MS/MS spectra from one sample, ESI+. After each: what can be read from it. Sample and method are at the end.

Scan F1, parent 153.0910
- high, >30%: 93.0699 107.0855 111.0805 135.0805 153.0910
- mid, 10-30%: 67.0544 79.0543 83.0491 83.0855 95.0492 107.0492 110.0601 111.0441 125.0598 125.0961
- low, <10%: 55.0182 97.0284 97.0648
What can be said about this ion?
The ion is C9H13O2+. (p = 1.00). tR 4.3 min.
Peak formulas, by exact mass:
- m/z 55.0182 C3H3O+ loss of C6H10O
- m/z 67.0544 C5H7+ loss of C4H6O2
- m/z 79.0543 C6H7+ loss of C3H6O2
- m/z 83.0491 C5H7O+ loss of C4H6O
- m/z 83.0855 C6H11+ loss of C3H2O2
- m/z 93.0699 C7H9+ loss of C2H4O2
- m/z 95.0492 C6H7O+ loss of C3H6O
- m/z 97.0284 C5H5O2+ loss of C4H8
- m/z 97.0648 C6H9O+ loss of C3H4O
- m/z 107.0492 C7H7O+ loss of C2H6O
- m/z 107.0855 C8H11+ loss of CH2O2
- m/z 111.0441 C6H7O2+ loss of C3H6
- m/z 111.0805 C7H11O+ loss of C2H2O
- m/z 125.0598 C7H9O2+ loss of C2H4
- m/z 125.0961 C8H13O+ loss of CO
- m/z 135.0805 C9H11O+ loss of H2O
- m/z 153.0910 C9H13O2+ (precursor)

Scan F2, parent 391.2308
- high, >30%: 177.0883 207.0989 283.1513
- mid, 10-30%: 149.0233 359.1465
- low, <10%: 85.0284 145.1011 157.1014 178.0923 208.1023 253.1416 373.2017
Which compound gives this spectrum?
Tentative: Hexa(methoxymethyl)melamine (C15H30N6O6, [M+H]+), COCN(COC)c1nc(N(COC)COC)nc(N(COC)COC)n1, or a close isomer. tR 4.4 min.
Peak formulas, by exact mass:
- m/z 177.0883 C7H9N6+
- m/z 207.0989 C8H11N6O+

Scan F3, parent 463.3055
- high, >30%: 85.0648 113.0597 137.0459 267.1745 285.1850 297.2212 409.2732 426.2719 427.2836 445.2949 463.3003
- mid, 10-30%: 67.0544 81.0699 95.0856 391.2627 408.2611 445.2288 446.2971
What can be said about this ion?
No annotation. tR 4.4 min.

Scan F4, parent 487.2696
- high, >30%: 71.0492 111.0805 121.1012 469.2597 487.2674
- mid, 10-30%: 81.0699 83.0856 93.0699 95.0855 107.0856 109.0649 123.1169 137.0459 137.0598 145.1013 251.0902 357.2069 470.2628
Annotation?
The ion is C28H39O7+. (p = 0.99). tR 4.5 min.
Peak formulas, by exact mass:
- m/z 71.0492 C4H7O+
- m/z 81.0699 C6H9+
- m/z 83.0856 C6H11+
- m/z 93.0699 C7H9+
- m/z 95.0855 C7H11+
- m/z 107.0856 C8H11+
- m/z 109.0649 C7H9O+
- m/z 111.0805 C7H11O+
- m/z 123.1169 C9H15+
- m/z 137.0598 C8H9O2+
- m/z 145.1013 C11H13+
- m/z 357.2069 C22H29O4+
- m/z 469.2597 C28H37O6+ loss of H2O
- m/z 487.2674 C28H39O7+ (precursor)

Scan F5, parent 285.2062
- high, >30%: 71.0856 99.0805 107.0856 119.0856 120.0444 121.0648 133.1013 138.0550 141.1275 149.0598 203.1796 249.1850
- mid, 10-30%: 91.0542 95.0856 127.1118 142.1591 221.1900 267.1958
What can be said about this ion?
C16H29O4+; most likely C16H28O4 as [M+H]+. No structure assigned. (p = 0.78). tR 4.5 min.
Peak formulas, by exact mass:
- m/z 71.0856 C5H11+
- m/z 91.0542 C7H7+
- m/z 95.0856 C7H11+
- m/z 99.0805 C6H11O+
- m/z 107.0856 C8H11+
- m/z 119.0856 C9H11+
- m/z 121.0648 C8H9O+
- m/z 127.1118 C8H15O+
- m/z 141.1275 C9H17O+
- m/z 149.0598 C9H9O2+
- m/z 203.1796 C15H23+ loss of CH6O4
- m/z 221.1900 C15H25O+ loss of CH2O2 + H2O
- m/z 249.1850 C16H25O2+ loss of 2 H2O
- m/z 267.1958 C16H27O3+ loss of H2O

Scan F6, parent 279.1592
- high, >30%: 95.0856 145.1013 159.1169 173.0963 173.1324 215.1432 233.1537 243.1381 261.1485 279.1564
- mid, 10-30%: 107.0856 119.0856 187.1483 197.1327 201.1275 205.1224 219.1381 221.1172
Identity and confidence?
Not annotated. tR 4.3 min.

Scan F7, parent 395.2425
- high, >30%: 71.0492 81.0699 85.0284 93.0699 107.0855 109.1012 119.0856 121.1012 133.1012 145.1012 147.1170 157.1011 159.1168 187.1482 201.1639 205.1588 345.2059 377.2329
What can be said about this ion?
C22H35O6+; most likely C22H34O6 as [M+H]+. No structure assigned. Likely class: Prenol lipids. (p = 0.89). tR 4.4 min.
Ranked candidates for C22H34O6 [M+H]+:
- Guignardone W, COC1CC(O)C2=C(CC3C(C(C)=CCC(O)C(C)(C)O)CCC3(C)O2)C1=O 0.15
- not listed 0.85
Peak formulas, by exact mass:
- m/z 71.0492 C4H7O+
- m/z 81.0699 C6H9+
- m/z 85.0284 C4H5O2+
- m/z 93.0699 C7H9+
- m/z 107.0855 C8H11+
- m/z 109.1012 C8H13+
- m/z 119.0856 C9H11+
- m/z 145.1012 C11H13+
- m/z 147.1170 C11H15+
- m/z 157.1011 C12H13+
- m/z 159.1168 C12H15+
- m/z 187.1482 C14H19+
- m/z 201.1639 C15H21+
- m/z 205.1588 C14H21O+
- m/z 345.2059 C21H29O4+ loss of CH6O2
- m/z 377.2329 C22H33O5+ loss of H2O

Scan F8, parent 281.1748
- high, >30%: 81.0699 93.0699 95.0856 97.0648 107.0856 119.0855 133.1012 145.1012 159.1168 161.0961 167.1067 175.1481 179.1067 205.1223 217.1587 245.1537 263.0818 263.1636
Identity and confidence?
C16H25O4+; most likely C16H24O4 as [M+H]+. No structure assigned. (p = 0.80). tR 4.5 min.
Peak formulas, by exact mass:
- m/z 81.0699 C6H9+
- m/z 93.0699 C7H9+
- m/z 95.0856 C7H11+
- m/z 97.0648 C6H9O+
- m/z 107.0856 C8H11+
- m/z 119.0855 C9H11+
- m/z 145.1012 C11H13+
- m/z 159.1168 C12H15+
- m/z 161.0961 C11H13O+
- m/z 167.1067 C10H15O2+
- m/z 175.1481 C13H19+
- m/z 179.1067 C11H15O2+
- m/z 205.1223 C13H17O2+ loss of C3H8O2
- m/z 217.1587 C15H21O+ loss of CH2O2 + H2O
- m/z 245.1537 C16H21O2+ loss of 2 H2O
- m/z 263.1636 C16H23O3+ loss of H2O

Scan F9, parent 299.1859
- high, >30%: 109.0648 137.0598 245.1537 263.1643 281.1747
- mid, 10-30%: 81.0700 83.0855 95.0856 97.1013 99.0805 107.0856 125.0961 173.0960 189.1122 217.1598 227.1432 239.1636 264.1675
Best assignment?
The ion is C16H27O5+. (p = 0.99). tR 4.3 min.
Peak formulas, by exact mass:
- m/z 81.0700 C6H9+
- m/z 83.0855 C6H11+
- m/z 95.0856 C7H11+
- m/z 97.1013 C7H13+
- m/z 99.0805 C6H11O+
- m/z 107.0856 C8H11+
- m/z 109.0648 C7H9O+
- m/z 125.0961 C8H13O+
- m/z 137.0598 C8H9O2+
- m/z 189.1122 C9H17O4+
- m/z 217.1598 C15H21O+ loss of CH6O4
- m/z 227.1432 C16H19O+ loss of H8O4
- m/z 239.1636 C14H23O3+ loss of C2H4O2
- m/z 245.1537 C16H21O2+ loss of 3 H2O
- m/z 263.1643 C16H23O3+ loss of 2 H2O
- m/z 281.1747 C16H25O4+ loss of H2O

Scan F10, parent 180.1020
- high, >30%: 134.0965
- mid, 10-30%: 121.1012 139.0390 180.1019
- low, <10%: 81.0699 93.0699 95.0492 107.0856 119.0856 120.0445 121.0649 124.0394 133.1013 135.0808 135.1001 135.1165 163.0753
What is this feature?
The ion is C10H14NO2+. (p = 1.00). tR 4.4 min.
Peak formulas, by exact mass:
- m/z 93.0699 C7H9+ loss of C3H5NO2
- m/z 95.0492 C6H7O+ loss of C4H7NO
- m/z 119.0856 C9H11+ loss of CH3NO2
- m/z 120.0445 C7H6NO+ loss of C3H8O
- m/z 121.0649 C8H9O+ loss of C2H5NO
- m/z 134.0965 C9H12N+ loss of CH2O2
- m/z 163.0753 C10H11O2+ loss of NH3
- m/z 180.1019 C10H14NO2+ (precursor)

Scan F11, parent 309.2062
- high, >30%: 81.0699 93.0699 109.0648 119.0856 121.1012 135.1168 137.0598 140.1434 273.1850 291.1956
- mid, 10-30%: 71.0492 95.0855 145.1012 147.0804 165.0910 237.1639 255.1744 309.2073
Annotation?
The ion is C18H29O4+. (p = 0.99). tR 4.4 min.
Peak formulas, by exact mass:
- m/z 71.0492 C4H7O+
- m/z 81.0699 C6H9+
- m/z 93.0699 C7H9+
- m/z 95.0855 C7H11+
- m/z 109.0648 C7H9O+
- m/z 119.0856 C9H11+
- m/z 135.1168 C10H15+
- m/z 137.0598 C8H9O2+
- m/z 145.1012 C11H13+
- m/z 147.0804 C10H11O+
- m/z 165.0910 C10H13O2+
- m/z 237.1639 C18H21+ loss of H8O4
- m/z 255.1744 C18H23O+ loss of 3 H2O
- m/z 273.1850 C18H25O2+ loss of 2 H2O
- m/z 291.1956 C18H27O3+ loss of H2O
- m/z 309.2073 C18H29O4+ (precursor)

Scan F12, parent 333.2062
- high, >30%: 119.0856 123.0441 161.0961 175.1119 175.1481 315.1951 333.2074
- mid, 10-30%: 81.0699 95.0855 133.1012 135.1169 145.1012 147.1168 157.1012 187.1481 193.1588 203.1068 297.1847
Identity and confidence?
The ion is C20H29O4+. (p = 0.99). tR 4.3 min.
Peak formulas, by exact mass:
- m/z 81.0699 C6H9+
- m/z 95.0855 C7H11+
- m/z 119.0856 C9H11+
- m/z 123.0441 C7H7O2+
- m/z 135.1169 C10H15+
- m/z 145.1012 C11H13+
- m/z 147.1168 C11H15+
- m/z 157.1012 C12H13+
- m/z 161.0961 C11H13O+
- m/z 175.1119 C12H15O+
- m/z 175.1481 C13H19+
- m/z 187.1481 C14H19+
- m/z 193.1588 C13H21O+
- m/z 203.1068 C13H15O2+
- m/z 297.1847 C20H25O2+ loss of 2 H2O
- m/z 315.1951 C20H27O3+ loss of H2O
- m/z 333.2074 C20H29O4+ (precursor)

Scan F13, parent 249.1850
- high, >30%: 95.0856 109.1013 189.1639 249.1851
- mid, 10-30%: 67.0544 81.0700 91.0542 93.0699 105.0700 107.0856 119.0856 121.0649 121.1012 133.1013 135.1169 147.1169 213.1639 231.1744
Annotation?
The ion is C16H25O2+. (p = 1.00). tR 4.3 min.
Peak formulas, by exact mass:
- m/z 67.0544 C5H7+
- m/z 81.0700 C6H9+
- m/z 91.0542 C7H7+
- m/z 93.0699 C7H9+
- m/z 95.0856 C7H11+
- m/z 105.0700 C8H9+
- m/z 107.0856 C8H11+
- m/z 109.1013 C8H13+
- m/z 119.0856 C9H11+
- m/z 121.0649 C8H9O+
- m/z 135.1169 C10H15+
- m/z 147.1169 C11H15+
- m/z 189.1639 C14H21+ loss of C2H4O2
- m/z 213.1639 C16H21+ loss of 2 H2O
- m/z 231.1744 C16H23O+ loss of H2O
- m/z 249.1851 C16H25O2+ (precursor)

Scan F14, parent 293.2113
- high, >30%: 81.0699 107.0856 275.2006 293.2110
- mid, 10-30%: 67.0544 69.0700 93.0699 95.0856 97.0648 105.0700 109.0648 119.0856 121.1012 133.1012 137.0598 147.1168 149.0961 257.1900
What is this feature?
The ion is C18H29O3+. (p = 0.99). tR 4.4 min.
Peak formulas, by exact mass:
- m/z 67.0544 C5H7+
- m/z 69.0700 C5H9+
- m/z 81.0699 C6H9+
- m/z 93.0699 C7H9+
- m/z 95.0856 C7H11+
- m/z 97.0648 C6H9O+
- m/z 105.0700 C8H9+
- m/z 107.0856 C8H11+
- m/z 109.0648 C7H9O+
- m/z 119.0856 C9H11+
- m/z 137.0598 C8H9O2+
- m/z 147.1168 C11H15+
- m/z 149.0961 C10H13O+
- m/z 257.1900 C18H25O+ loss of 2 H2O
- m/z 275.2006 C18H27O2+ loss of H2O
- m/z 293.2110 C18H29O3+ (precursor)

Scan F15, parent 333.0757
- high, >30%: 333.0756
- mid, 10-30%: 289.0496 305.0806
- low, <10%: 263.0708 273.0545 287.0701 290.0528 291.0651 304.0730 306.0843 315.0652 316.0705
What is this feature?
The ion is C20H13O5+. (p = 0.99). tR 4.4 min.
Peak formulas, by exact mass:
- m/z 263.0708 C17H11O3+ loss of C3H2O2
- m/z 287.0701 C19H11O3+ loss of CH2O2
- m/z 291.0651 C18H11O4+ loss of C2H2O
- m/z 304.0730 C19H12O4+•
- m/z 305.0806 C19H13O4+ loss of CO
- m/z 315.0652 C20H11O4+ loss of H2O
- m/z 333.0756 C20H13O5+ (precursor)

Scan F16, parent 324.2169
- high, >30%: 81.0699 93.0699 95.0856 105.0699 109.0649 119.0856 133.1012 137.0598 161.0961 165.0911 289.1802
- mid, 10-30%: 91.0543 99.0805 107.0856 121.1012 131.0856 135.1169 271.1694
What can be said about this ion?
The ion is C18H30NO4+. (p = 1.00). tR 4.5 min.
Peak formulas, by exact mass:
- m/z 81.0699 C6H9+
- m/z 91.0543 C7H7+
- m/z 93.0699 C7H9+
- m/z 95.0856 C7H11+
- m/z 99.0805 C6H11O+
- m/z 105.0699 C8H9+
- m/z 107.0856 C8H11+
- m/z 109.0649 C7H9O+
- m/z 119.0856 C9H11+
- m/z 131.0856 C10H11+
- m/z 135.1169 C10H15+
- m/z 137.0598 C8H9O2+
- m/z 161.0961 C11H13O+
- m/z 165.0911 C10H13O2+
- m/z 271.1694 C18H23O2+ loss of 2 H2O + NH3
- m/z 289.1802 C18H25O3+ loss of H2O + NH3

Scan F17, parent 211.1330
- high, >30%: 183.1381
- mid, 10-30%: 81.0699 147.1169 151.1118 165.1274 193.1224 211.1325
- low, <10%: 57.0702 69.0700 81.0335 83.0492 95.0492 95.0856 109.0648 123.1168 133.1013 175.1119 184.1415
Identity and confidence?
The ion is C12H19O3+. (p = 1.00). tR 4.4 min.
Peak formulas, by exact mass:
- m/z 57.0702 C4H9+
- m/z 69.0700 C5H9+
- m/z 81.0335 C5H5O+
- m/z 81.0699 C6H9+
- m/z 83.0492 C5H7O+
- m/z 95.0492 C6H7O+
- m/z 95.0856 C7H11+
- m/z 109.0648 C7H9O+
- m/z 123.1168 C9H15+ loss of C3H4O3
- m/z 147.1169 C11H15+ loss of CH2O2 + H2O
- m/z 151.1118 C10H15O+ loss of C2H4O2
- m/z 165.1274 C11H17O+ loss of CH2O2
- m/z 175.1119 C12H15O+ loss of 2 H2O
- m/z 183.1381 C11H19O2+ loss of CO
- m/z 193.1224 C12H17O2+ loss of H2O
- m/z 211.1325 C12H19O3+ (precursor)

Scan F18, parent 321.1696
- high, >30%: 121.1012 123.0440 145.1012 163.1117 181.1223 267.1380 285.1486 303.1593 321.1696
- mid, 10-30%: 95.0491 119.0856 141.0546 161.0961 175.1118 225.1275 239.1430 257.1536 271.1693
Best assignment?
C18H25O5+; most likely C18H24O5 as [M+H]+. No structure assigned. (p = 0.96). tR 4.5 min.
Ranked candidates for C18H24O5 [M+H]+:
- CC12CCC3C(CCC4(O)C(O)C(=O)C=CC34O)C1CCC2=O 0.04
- Tricycloalternarene L, CC(CCC(=O)O)C1=CCC2(C)OC3=C(CC12)C(=O)CCC3O 0.03
- Tricycloalternarene a, CC(CCC(=O)O)C1=CCC2(C)OC3=C(CC12)C(=O)C(O)CC3 0.03
- not listed 0.90
Peak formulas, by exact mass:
- m/z 95.0491 C6H7O+
- m/z 119.0856 C9H11+
- m/z 123.0440 C7H7O2+
- m/z 141.0546 C7H9O3+
- m/z 145.1012 C11H13+
- m/z 161.0961 C11H13O+
- m/z 163.1117 C11H15O+
- m/z 175.1118 C12H15O+
- m/z 181.1223 C11H17O2+
- m/z 225.1275 C16H17O+ loss of C2H8O4
- m/z 239.1430 C17H19O+ loss of CH6O4
- m/z 257.1536 C17H21O2+ loss of CH2O2 + H2O
- m/z 267.1380 C18H19O2+ loss of 3 H2O
- m/z 285.1486 C18H21O3+ loss of 2 H2O
- m/z 303.1593 C18H23O4+ loss of H2O
- m/z 321.1696 C18H25O5+ (precursor)

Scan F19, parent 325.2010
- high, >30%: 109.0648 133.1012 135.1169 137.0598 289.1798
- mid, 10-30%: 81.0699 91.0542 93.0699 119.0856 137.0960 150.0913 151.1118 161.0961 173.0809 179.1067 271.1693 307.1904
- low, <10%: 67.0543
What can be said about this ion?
C18H29O5+; most likely C18H28O5 as [M+H]+. No structure assigned. (p = 0.80). tR 4.4 min.
Peak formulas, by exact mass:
- m/z 67.0543 C5H7+
- m/z 81.0699 C6H9+
- m/z 91.0542 C7H7+
- m/z 93.0699 C7H9+
- m/z 109.0648 C7H9O+
- m/z 119.0856 C9H11+
- m/z 135.1169 C10H15+
- m/z 137.0598 C8H9O2+
- m/z 137.0960 C9H13O+
- m/z 151.1118 C10H15O+
- m/z 161.0961 C11H13O+
- m/z 173.0809 C8H13O4+
- m/z 179.1067 C11H15O2+
- m/z 271.1693 C18H23O2+ loss of 3 H2O
- m/z 289.1798 C18H25O3+ loss of 2 H2O
- m/z 307.1904 C18H27O4+ loss of H2O

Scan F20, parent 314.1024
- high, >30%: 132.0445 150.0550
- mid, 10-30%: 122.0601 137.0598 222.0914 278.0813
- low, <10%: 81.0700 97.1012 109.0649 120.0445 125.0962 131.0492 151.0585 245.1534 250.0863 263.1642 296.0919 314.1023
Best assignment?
C17H16NO5+; most likely C17H15NO5 as [M+H]+. No structure assigned. (p = 0.94). tR 4.4 min.
Peak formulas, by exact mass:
- m/z 81.0700 C6H9+
- m/z 122.0601 C7H8NO+
- m/z 131.0492 C9H7O+
- m/z 132.0445 C8H6NO+
- m/z 137.0598 C8H9O2+
- m/z 150.0550 C8H8NO2+
- m/z 222.0914 C15H12NO+ loss of C2H4O4
- m/z 250.0863 C16H12NO2+ loss of CH2O2 + H2O
- m/z 278.0813 C17H12NO3+ loss of 2 H2O
- m/z 296.0919 C17H14NO4+ loss of H2O
- m/z 314.1023 C17H16NO5+ (precursor)

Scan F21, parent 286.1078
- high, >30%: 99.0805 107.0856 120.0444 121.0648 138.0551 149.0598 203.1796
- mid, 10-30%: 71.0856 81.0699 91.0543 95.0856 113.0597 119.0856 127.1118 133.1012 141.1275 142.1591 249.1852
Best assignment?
C16H16NO4+; most likely C16H15NO4 as [M+H]+. No structure assigned. (p = 0.95). tR 4.5 min.
Peak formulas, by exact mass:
- m/z 81.0699 C6H9+
- m/z 91.0543 C7H7+
- m/z 95.0856 C7H11+
- m/z 99.0805 C6H11O+
- m/z 107.0856 C8H11+
- m/z 113.0597 C6H9O2+
- m/z 119.0856 C9H11+
- m/z 120.0444 C7H6NO+
- m/z 121.0648 C8H9O+
- m/z 138.0551 C7H8NO2+
- m/z 149.0598 C9H9O2+

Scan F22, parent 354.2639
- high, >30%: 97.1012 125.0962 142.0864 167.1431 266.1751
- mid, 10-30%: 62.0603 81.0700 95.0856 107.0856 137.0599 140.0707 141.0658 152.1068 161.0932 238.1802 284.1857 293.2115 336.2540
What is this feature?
The ion is C20H36NO4+. (p = 0.99). tR 4.5 min.
Peak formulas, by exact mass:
- m/z 62.0603 C2H8NO+
- m/z 81.0700 C6H9+
- m/z 95.0856 C7H11+
- m/z 97.1012 C7H13+
- m/z 107.0856 C8H11+
- m/z 125.0962 C8H13O+
- m/z 137.0599 C8H9O2+
- m/z 140.0707 C7H10NO2+
- m/z 142.0864 C7H12NO2+
- m/z 152.1068 C9H14NO+
- m/z 167.1431 C11H19O+
- m/z 238.1802 C14H24NO2+
- m/z 266.1751 C15H24NO3+ loss of C5H12O
- m/z 284.1857 C15H26NO4+ loss of C5H10
- m/z 293.2115 C18H29O3+ loss of C2H7NO
- m/z 336.2540 C20H34NO3+ loss of H2O

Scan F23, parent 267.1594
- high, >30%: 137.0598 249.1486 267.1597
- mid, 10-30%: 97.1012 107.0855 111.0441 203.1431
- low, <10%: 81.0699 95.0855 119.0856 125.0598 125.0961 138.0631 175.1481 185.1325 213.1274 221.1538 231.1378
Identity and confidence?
The ion is C15H23O4+. (p = 1.00). tR 4.5 min.
Peak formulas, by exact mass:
- m/z 81.0699 C6H9+
- m/z 95.0855 C7H11+
- m/z 97.1012 C7H13+
- m/z 107.0855 C8H11+
- m/z 111.0441 C6H7O2+
- m/z 119.0856 C9H11+
- m/z 125.0598 C7H9O2+
- m/z 125.0961 C8H13O+
- m/z 137.0598 C8H9O2+
- m/z 175.1481 C13H19+ loss of C2H4O4
- m/z 185.1325 C14H17+ loss of CH6O4
- m/z 203.1431 C14H19O+ loss of CH2O2 + H2O
- m/z 213.1274 C15H17O+ loss of 3 H2O
- m/z 221.1538 C14H21O2+ loss of CH2O2
- m/z 231.1378 C15H19O2+ loss of 2 H2O
- m/z 249.1486 C15H21O3+ loss of H2O
- m/z 267.1597 C15H23O4+ (precursor)

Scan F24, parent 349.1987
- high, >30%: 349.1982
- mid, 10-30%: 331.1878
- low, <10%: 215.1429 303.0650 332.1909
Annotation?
C18H30NaO5+; most likely C18H30O5 as [M+Na]+. No structure assigned. (p = 0.98). tR 4.4 min.
Ranked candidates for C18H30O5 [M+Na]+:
- 2,3-dinor-15-F2t-IsoP, CCCCCC(O)C=CC1C(O)CC(O)C1CC=CCC(=O)O 0.07
- 16-D1c-PhytoP, CCC(O)C=CC1C(=O)CC(O)C1CCCCCCCC(=O)O 0.03
- not listed 0.90
Peak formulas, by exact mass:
- m/z 215.1429 C15H19O+
- m/z 331.1878 C18H28NaO4+ loss of H2O
- m/z 349.1982 C18H30NaO5+ (precursor)

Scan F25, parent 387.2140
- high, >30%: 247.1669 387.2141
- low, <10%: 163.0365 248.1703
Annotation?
C21H32NaO5+; most likely C21H32O5 as [M+Na]+. No structure assigned. (p = 0.98). tR 4.5 min.
Ranked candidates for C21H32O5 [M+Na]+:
- Talarolutin B, CC1CC(=O)C2=C(O1)OC1(C)CCC3C(C)(C)C(O)CC(O)C3(C)C1C2 0.22
- Tricycloalternarene 6a, CC(CCC(O)C(C)(C)O)C1=CCC2(C)OC3=C(CC12)C(=O)CCC3O 0.11
- Tricycloalternarene E, CC(CO)CCCC(C)C1=CCC2(C)OC3=C(CC12O)C(=O)C(O)CC3 0.11
- Tricycloalternarene 6b, CC(CCC(O)C(C)(C)O)C1=CCC2(C)OC3=C(CC12)C(=O)C(O)CC3 0.08
- not listed 0.48
Peak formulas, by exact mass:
- m/z 247.1669 C14H24NaO2+
- m/z 387.2141 C21H32NaO5+ (precursor)

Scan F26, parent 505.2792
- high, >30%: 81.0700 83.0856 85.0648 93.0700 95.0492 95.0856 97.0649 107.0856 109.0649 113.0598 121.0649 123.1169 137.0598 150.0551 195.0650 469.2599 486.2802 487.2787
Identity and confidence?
The ion is C28H41O8+. (p = 0.93). tR 4.4 min.
Peak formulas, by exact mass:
- m/z 81.0700 C6H9+
- m/z 83.0856 C6H11+
- m/z 85.0648 C5H9O+
- m/z 93.0700 C7H9+
- m/z 95.0492 C6H7O+
- m/z 95.0856 C7H11+
- m/z 97.0649 C6H9O+
- m/z 107.0856 C8H11+
- m/z 109.0649 C7H9O+
- m/z 113.0598 C6H9O2+
- m/z 121.0649 C8H9O+
- m/z 123.1169 C9H15+
- m/z 137.0598 C8H9O2+
- m/z 195.0650 C10H11O4+
- m/z 469.2599 C28H37O6+ loss of 2 H2O

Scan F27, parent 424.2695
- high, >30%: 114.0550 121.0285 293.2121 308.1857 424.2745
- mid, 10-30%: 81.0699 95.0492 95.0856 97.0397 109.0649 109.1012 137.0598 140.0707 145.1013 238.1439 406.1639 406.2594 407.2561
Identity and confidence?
No confident match or formula. tR 4.4 min.

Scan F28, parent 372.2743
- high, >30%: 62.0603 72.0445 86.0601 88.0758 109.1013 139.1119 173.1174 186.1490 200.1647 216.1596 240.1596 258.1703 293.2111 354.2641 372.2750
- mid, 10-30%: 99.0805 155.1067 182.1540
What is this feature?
The ion is C20H38NO5+. (p = 0.99). tR 4.4 min.
Peak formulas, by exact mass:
- m/z 62.0603 C2H8NO+
- m/z 72.0445 C3H6NO+
- m/z 86.0601 C4H8NO+
- m/z 88.0758 C4H10NO+
- m/z 99.0805 C6H11O+
- m/z 109.1013 C8H13+
- m/z 139.1119 C9H15O+
- m/z 155.1067 C9H15O2+
- m/z 173.1174 C9H17O3+
- m/z 182.1540 C11H20NO+
- m/z 186.1490 C10H20NO2+
- m/z 200.1647 C11H22NO2+
- m/z 216.1596 C11H22NO3+
- m/z 240.1596 C13H22NO3+
- m/z 258.1703 C13H24NO4+
- m/z 293.2111 C18H29O3+ loss of C2H9NO2
- m/z 354.2641 C20H36NO4+ loss of H2O
- m/z 372.2750 C20H38NO5+ (precursor)

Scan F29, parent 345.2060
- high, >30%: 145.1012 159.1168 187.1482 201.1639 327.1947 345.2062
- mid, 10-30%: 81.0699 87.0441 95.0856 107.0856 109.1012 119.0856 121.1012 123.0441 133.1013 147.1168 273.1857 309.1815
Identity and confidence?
Formula only (level 4): ion C21H29O4+; adduct uncertain. tR 4.5 min.
Peak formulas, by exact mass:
- m/z 81.0699 C6H9+
- m/z 87.0441 C4H7O2+
- m/z 95.0856 C7H11+
- m/z 107.0856 C8H11+
- m/z 109.1012 C8H13+
- m/z 119.0856 C9H11+
- m/z 123.0441 C7H7O2+
- m/z 145.1012 C11H13+
- m/z 147.1168 C11H15+
- m/z 159.1168 C12H15+
- m/z 187.1482 C14H19+
- m/z 201.1639 C15H21+
- m/z 273.1857 C18H25O2+ loss of C3H4O2
- m/z 327.1947 C21H27O3+ loss of H2O
- m/z 345.2062 C21H29O4+ (precursor)

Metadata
Source: Alternaria
Acquired on: Q Exactive
Preparation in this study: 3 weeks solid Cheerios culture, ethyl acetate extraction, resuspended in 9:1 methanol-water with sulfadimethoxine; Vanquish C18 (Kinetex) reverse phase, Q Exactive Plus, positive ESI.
Sample: method: C18 reverse phase, positive ESI, Q Exactive; extract: ethyl acetate; material: fungal culture extract; time: 3 weeks
Project: Chemical and Genetic Fungal Diversity
